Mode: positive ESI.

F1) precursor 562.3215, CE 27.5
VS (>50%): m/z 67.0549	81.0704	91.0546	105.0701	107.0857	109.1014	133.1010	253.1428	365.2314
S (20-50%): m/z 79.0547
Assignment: Ion C27H48NO11+, likely [M+NH4]+ of C27H44O11; structure open. (p = 0.99).

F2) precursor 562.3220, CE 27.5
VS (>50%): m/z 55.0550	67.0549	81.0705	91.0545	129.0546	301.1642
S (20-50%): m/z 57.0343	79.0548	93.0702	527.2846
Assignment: Ion C27H48NO11+, likely [M+NH4]+ of C27H44O11; structure open. (p = 0.97).

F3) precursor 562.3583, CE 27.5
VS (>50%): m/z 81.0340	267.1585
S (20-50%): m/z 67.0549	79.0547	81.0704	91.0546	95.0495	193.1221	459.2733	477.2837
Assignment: Ion C28H52NO10+, likely [M+NH4]+ of C28H48O10; structure open. (p = 0.98).

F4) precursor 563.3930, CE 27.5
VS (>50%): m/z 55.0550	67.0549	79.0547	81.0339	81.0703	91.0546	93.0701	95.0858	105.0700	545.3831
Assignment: Ion formula C33H55O7+; adduct and structure open. (p = 0.96).

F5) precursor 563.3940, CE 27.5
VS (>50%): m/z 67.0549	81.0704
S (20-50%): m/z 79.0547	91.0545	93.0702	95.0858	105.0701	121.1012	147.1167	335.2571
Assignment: Ion formula C33H55O7+; adduct and structure open. (p = 0.98).

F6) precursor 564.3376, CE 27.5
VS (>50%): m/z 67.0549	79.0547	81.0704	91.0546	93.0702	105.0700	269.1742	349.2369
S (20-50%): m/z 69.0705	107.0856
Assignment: Ion C27H50NO11+, likely [M+NH4]+ of C27H46O11; structure open. (p = 0.95).

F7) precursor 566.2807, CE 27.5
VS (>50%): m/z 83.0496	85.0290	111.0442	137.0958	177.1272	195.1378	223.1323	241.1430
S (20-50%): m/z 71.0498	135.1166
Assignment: Ion formula C25H44NO13+; adduct and structure open. (p = 1.00).

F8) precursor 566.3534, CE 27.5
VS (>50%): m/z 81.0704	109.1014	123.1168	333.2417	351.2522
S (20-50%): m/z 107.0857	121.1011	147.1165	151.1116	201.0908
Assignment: Ion C27H52NO11+, likely [M+NH4]+ of C27H48O11; structure open. (p = 0.91).

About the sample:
Study organism: Cercis glabra
Instrument: Q Exactive
Title: Reference metabolome of Cercis glabra, several tissues, redundant spectra removed
